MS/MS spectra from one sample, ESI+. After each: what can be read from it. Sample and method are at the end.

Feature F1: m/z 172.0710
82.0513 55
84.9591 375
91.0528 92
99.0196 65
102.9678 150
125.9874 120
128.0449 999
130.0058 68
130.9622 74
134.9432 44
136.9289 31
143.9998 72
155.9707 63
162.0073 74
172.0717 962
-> Best structure, with high confidence: Metronidazole, Cc1ncc([N+](=O)[O-])n1CCO (C6H9N3O3, [M+H]+). Class: Azoles. It comes off at 93 s.
Ranked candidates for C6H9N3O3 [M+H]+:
- Metronidazole, Cc1ncc([N+](=O)[O-])n1CCO 0.95
- none of these 0.05

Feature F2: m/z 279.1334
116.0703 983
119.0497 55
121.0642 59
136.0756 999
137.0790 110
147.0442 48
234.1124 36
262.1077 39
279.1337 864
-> Marker ions: 136.0756 tyrosine immonium. Neutral formula C14H18N2O4 ([M+H]+); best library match tyrosyl-proline, SMILES NC(Cc1ccc(O)cc1)C(=O)N1CCCC1C(=O)O. (Organic acids and derivatives > Carboxylic acids and derivatives). It comes off at 130 s.

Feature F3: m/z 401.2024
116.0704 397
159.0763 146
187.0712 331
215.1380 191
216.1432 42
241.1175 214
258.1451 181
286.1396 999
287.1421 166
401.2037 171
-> Peaks explained: 241.1175 C11H17N2O4+, 187.0712 C7H11N2O4+, 116.0704 C5H10NO2+. Ion C17H29N4O7+, likely [M+H]+ of C17H28N4O7; structure open. Class: Carboxylic acids and derivatives. It comes off at 145 s.

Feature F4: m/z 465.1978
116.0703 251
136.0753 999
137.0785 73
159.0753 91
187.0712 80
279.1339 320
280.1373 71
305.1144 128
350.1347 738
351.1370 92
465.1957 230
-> Main product ions: 279.1339 C14H19N2O4+, 136.0753 C8H10NO+. Ion C21H29N4O8+, likely [M+H]+ of C21H28N4O8; structure open. It comes off at 148 s.

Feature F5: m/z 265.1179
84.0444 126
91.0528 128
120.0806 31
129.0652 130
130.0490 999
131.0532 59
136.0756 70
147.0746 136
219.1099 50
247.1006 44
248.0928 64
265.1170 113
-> Main product ions: 130.0490 C5H8NO3+, 129.0652 C5H9N2O2+. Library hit: Phenylacetylglutamine; C13H16N2O4; [M+H]+; NC(=O)CCC(NC(=O)Cc1ccccc1)C(=O)O. Belongs to Organic acids and derivatives / Carboxylic acids and derivatives. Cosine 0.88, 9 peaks. It comes off at 151 s.

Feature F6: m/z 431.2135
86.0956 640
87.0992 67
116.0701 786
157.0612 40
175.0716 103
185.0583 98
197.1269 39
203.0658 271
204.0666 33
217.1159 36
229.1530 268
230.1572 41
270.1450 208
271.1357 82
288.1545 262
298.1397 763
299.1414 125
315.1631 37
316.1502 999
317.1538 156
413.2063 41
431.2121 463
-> Assigned ions: 229.1530 C11H21N2O3+, 203.0658 C7H11N2O5+, 116.0701 C5H10NO2+, 86.0956 C5H12N+. Ion C18H31N4O8+, likely [M+H]+ of C18H30N4O8; structure open. Class: Polypeptides. It comes off at 154 s.
Ranked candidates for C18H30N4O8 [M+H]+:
- CC(C)CC(NC(=O)C(CO)NC(=O)C(N)CC(=O)O)C(=O)N1CCCC1C(=O)O (in silico) 0.05
- CCC(C)C(NC(=O)C(CO)NC(=O)C(N)CC(=O)O)C(=O)N1CCCC1C(=O)O (in silico) 0.05
- none of these 0.90

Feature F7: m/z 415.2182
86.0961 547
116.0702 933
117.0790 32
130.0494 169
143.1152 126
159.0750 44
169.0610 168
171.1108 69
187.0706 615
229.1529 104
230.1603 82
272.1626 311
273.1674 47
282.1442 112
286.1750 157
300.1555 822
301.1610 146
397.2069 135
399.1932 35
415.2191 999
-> Peaks explained: 272.1626 C17H22NO2+, 187.0706 C7H11N2O4+, 116.0702 C5H10NO2+, 86.0961 C5H12N+. Ion C18H31N4O7+, likely [M+H]+ of C18H30N4O7; structure open. It comes off at 159 s.

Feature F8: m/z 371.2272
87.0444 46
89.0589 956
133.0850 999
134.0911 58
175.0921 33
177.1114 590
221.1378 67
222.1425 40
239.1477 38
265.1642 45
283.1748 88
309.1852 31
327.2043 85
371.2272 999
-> Main product ions: 133.0850 C6H13O3+, 89.0589 C4H9O2+. Ion formula C16H35O9+; adduct and structure open. Class: Organooxygen compounds. It comes off at 164 s.

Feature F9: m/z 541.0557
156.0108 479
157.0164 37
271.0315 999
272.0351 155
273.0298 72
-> No annotation. It comes off at 167 s.

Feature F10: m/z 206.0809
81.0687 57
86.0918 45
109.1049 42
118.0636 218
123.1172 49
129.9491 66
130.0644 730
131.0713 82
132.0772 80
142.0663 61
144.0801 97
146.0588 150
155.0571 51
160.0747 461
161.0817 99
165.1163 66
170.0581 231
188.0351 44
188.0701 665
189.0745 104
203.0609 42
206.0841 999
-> Fragments: 188.0701 C11H10NO2+, 160.0747 C10H10NO+, 130.0644 C9H8N+. [M+H]+, C11H11NO3, O=C(O)C(O)Cc1c[nH]c2ccccc12, Indolelactic acid [level 2]. Belongs to Organoheterocyclic compounds / Indoles and derivatives. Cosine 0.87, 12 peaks. It comes off at 183 s.

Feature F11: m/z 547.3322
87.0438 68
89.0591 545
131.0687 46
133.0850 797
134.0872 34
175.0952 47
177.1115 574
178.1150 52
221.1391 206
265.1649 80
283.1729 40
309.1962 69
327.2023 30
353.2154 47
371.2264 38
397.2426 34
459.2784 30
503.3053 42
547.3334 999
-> Assigned ions: 177.1115 C8H17O4+, 133.0850 C6H13O3+, 89.0591 C4H9O2+. Ion formula C24H51O13+; adduct and structure open. Class: Organooxygen compounds. It comes off at 184 s.

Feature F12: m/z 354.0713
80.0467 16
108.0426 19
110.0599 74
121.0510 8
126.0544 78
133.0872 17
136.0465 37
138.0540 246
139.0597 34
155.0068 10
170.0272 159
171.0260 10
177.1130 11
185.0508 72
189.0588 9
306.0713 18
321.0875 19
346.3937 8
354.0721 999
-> Fragments: 138.0540 C7H8NO2+, 126.0544 C6H8NO2+. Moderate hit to 4'-O-Demethyl pantoprazole sulfide, COc1c(CSc2nc3ccc(OC(F)F)cc3[nH]2)[nH]ccc1=O; C15H13F2N3O3S as [M+H]+. The formula is firmer than the structure. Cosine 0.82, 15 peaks. It comes off at 218 s.

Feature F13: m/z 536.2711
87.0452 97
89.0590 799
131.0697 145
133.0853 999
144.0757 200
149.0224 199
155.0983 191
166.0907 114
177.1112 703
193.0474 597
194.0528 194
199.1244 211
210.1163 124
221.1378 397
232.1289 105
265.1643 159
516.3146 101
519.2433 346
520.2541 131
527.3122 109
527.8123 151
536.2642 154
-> Assigned ions: 221.1378 C10H21O5+, 177.1112 C8H17O4+, 133.0853 C6H13O3+, 89.0590 C4H9O2+. Ion C24H42NO12+, likely [M+NH4]+ of C24H38O12; structure open. Class: Benzene and substituted derivatives. It comes off at 221 s.
Ranked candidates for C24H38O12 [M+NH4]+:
- O=C(O)c1ccccc1C(=O)OCCOCCOCCOCCOCCOCCOCCOCCO (in silico) 0.19
- O=C(OCCOCCOCCOCCO)c1ccccc1C(=O)OCCOCCOCCOCCO 0.05
- none of these 0.76

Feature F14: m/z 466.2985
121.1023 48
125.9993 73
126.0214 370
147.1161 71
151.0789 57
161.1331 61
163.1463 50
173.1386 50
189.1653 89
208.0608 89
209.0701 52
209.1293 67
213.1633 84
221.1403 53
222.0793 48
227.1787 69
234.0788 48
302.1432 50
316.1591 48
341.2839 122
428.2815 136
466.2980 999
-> Assigned ions: 428.2815 C23H42NO4S+, 341.2839 C24H37O+, 227.1787 C17H23+, 213.1633 C16H21+, 147.1161 C11H15+, 126.0214 C2H8NO3S+. Ion formula C26H44NO4S+; adduct and structure open. Class: Steroids and steroid derivatives. It comes off at 241 s.
Ranked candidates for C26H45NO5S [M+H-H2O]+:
- Taurolithocholic acid, CC(CCC(=O)NCCS(=O)(=O)O)C1CCC2C3CCC4CC(O)CCC4(C)C3CCC12C 0.28
- CC(CCC(=O)NCCS(=O)(=O)O)C1CCC2C3C(O)CC4CCCCC4(C)C3CCC12C 0.07
- none of these 0.65

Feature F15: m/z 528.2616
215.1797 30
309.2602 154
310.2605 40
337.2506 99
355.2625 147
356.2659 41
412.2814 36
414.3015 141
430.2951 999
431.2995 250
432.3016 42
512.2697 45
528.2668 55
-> Peaks explained: 430.2951 C26H40NO4+, 355.2625 C24H35O2+, 309.2602 C20H37S+. Ion C26H42NO8S+, likely [M+H]+ of C26H41NO8S; structure open. Class: Steroids and steroid derivatives. It comes off at 242 s.
Ranked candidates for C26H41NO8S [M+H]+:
- CC(CCC(=O)NCC(=O)O)C1CCC2C3CCC4CC(OS(=O)(=O)O)CCC4(C)C3CC(=O)C12C (in silico) 0.19
- none of these 0.81

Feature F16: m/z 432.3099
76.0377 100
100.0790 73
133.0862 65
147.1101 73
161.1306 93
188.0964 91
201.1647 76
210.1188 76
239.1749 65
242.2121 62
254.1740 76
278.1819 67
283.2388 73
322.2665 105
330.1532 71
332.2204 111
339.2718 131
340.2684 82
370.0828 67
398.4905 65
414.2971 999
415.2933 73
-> Fragment formulas: 414.2971 C26H40NO3+, 332.2204 C20H30NO3+, 254.1740 C14H24NO3+. Ion formula C26H42NO4+; adduct and structure open. It comes off at 251 s.

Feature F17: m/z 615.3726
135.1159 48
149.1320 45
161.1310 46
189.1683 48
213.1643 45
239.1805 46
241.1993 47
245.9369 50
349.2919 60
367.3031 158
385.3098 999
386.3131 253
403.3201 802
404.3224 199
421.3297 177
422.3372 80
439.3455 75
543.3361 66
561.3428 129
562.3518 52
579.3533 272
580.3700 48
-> Assigned ions: 421.3297 C26H45O4+, 403.3201 C26H43O3+, 385.3098 C26H41O2+. Ion C32H55O11+, likely [M+H]+ of C32H54O11; structure open. Class: Steroids and steroid derivatives. It comes off at 263 s.

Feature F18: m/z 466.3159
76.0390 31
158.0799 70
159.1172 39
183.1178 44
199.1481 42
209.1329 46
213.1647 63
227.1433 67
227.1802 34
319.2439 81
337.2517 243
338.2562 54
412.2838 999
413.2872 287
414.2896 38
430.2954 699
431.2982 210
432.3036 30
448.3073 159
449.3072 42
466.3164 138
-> Peaks explained: 412.2838 C26H38NO3+, 337.2517 C24H33O+, 199.1481 C15H19+, 158.0799 C7H12NO3+. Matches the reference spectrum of glycocholic acid. Formula C26H43NO6, ion [M+H]+, structure CC(CCC(=O)NCC(=O)O)C1CCC2C3C(O)CC4CC(O)CCC4(C)C3CC(O)C12C. (Steroids and steroid derivatives). It comes off at 265 s.

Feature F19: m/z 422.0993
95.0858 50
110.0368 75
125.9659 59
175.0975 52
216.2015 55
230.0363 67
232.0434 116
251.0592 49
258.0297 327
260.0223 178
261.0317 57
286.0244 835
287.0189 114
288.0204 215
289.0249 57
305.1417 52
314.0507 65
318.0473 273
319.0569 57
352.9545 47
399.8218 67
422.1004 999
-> Fragment formulas: 319.0569 C13H16ClO7+, 286.0244 C15H9ClNO3+, 258.0297 C14H9ClNO2+, 232.0434 C8H10NO7+, 230.0363 C13H9ClNO+, 110.0368 C3H9ClNO+. Best structure, with high confidence: O-Des[2-aminoethyl]-O-carboxymethyl dehydroamlodipine, CCOC(=O)c1c(COCC(=O)O)nc(C)c(C(=O)OC)c1-c1ccccc1Cl (C20H20ClNO7, [M+H]+). It comes off at 280 s.
Ranked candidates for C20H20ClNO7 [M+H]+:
- O-Des[2-aminoethyl]-O-carboxymethyl dehydroamlodipine, CCOC(=O)c1c(COCC(=O)O)nc(C)c(C(=O)OC)c1-c1ccccc1Cl 0.98
- none of these 0.02

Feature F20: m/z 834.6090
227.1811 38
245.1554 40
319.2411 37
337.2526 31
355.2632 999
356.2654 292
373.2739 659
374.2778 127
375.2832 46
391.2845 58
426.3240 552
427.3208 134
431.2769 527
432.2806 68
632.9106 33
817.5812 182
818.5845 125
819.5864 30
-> Assigned ions: 373.2739 C24H37O3+, 355.2632 C24H35O2+. Ion formula C48H84NO10+; adduct and structure open. Class: Steroids and steroid derivatives. It comes off at 289 s.

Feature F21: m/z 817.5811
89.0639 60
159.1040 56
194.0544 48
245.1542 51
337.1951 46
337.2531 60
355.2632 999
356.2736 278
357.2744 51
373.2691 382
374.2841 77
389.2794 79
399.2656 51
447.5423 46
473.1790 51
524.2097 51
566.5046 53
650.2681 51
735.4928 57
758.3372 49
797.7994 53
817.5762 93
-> Fragments: 399.2656 C29H35O+, 355.2632 C24H35O2+, 337.1951 C26H25+. Ion formula C48H81O10+; adduct and structure open. It comes off at 290 s.

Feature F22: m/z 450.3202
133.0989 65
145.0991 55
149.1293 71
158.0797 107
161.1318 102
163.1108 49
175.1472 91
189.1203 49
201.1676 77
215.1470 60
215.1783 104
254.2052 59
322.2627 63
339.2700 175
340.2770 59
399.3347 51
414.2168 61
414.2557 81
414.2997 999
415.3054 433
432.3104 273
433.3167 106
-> Peaks explained: 432.3104 C26H42NO4+, 414.2997 C26H40NO3+, 215.1783 C16H23+, 175.1472 C13H19+, 161.1318 C12H17+, 158.0797 C7H12NO3+. Glycoursodeoxycholic acid, CC(CCC(=O)NCC(=O)O)C1CCC2C3C(O)CC4CC(O)CCC4(C)C3CCC12C or a close isomer (C26H43NO5, [M+H]+). Class: Steroids and steroid derivatives. It comes off at 295 s.

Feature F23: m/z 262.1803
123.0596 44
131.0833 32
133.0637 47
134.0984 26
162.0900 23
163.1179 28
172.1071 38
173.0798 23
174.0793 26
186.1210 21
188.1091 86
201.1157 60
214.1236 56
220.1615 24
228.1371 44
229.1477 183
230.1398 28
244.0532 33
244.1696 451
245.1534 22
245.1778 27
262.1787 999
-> Peaks explained: 244.1696 C16H22NO+, 228.1371 C15H18NO+, 133.0637 C9H9O+. Ion formula C16H24NO2+; adduct and structure open. It comes off at 342 s.

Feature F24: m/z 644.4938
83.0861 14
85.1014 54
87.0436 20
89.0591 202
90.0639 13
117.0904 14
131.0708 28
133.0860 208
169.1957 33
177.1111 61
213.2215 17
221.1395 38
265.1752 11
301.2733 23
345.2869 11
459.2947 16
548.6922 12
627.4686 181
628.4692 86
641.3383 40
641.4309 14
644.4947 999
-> Peaks explained: 177.1111 C8H17O4+, 133.0860 C6H13O3+, 89.0591 C4H9O2+. Ion C32H70NO11+, likely [M+NH4]+ of C32H66O11; structure open. Class: Organooxygen compounds. It comes off at 398 s.
Ranked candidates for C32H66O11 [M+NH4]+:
- CCCCCCCCCCCCOCCOCCOCCOCCOCCOCCOCCOCCOCCOCCO 0.51
- none of these 0.49

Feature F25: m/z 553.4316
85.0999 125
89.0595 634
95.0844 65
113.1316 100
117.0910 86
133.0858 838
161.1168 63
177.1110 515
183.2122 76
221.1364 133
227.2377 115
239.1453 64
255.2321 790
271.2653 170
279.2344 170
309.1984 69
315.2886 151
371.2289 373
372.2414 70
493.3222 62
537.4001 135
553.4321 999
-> Peaks explained: 315.2886 C19H39O3+, 177.1110 C8H17O4+, 133.0858 C6H13O3+, 89.0595 C4H9O2+. Ion C29H61O9+, likely [M+H]+ of C29H60O9; structure open. Class: Organooxygen compounds. It comes off at 420 s.
Ranked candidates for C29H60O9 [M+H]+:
- CCCCCCCCCCCCCOCCOCCOCCOCCOCCOCCOCCOCCO 0.23
- none of these 0.77

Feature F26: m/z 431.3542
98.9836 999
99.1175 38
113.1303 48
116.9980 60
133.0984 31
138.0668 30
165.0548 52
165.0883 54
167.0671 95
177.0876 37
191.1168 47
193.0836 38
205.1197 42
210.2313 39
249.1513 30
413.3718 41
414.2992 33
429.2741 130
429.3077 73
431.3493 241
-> No confident match or formula. It comes off at 553 s.

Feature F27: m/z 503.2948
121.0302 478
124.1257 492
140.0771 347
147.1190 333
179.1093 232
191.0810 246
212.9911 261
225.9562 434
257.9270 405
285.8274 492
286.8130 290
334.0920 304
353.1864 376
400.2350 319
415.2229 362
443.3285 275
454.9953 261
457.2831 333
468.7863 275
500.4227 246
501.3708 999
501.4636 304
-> Unassigned. It comes off at 570 s.

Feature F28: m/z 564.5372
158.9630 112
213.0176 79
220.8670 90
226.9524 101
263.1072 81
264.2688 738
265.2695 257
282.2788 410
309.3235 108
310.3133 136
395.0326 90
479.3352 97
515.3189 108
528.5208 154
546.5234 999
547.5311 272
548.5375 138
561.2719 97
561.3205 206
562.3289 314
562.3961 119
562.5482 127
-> [M+H]+ of Cer 18:1;O2/18:1, C36H69NO3 (rule-based lipid annotation). It comes off at 601 s.

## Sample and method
Sample origin: Homo sapiens
Instrument: maXis impact HD
Preparation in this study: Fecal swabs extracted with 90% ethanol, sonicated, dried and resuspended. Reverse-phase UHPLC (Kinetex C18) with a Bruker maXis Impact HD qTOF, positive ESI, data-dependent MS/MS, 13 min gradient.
Material: stool (fecal swab)
Method: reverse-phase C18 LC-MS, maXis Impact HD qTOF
Extract: 90% ethanol-water
Project: American Gut Phase 1 - Metabolomics
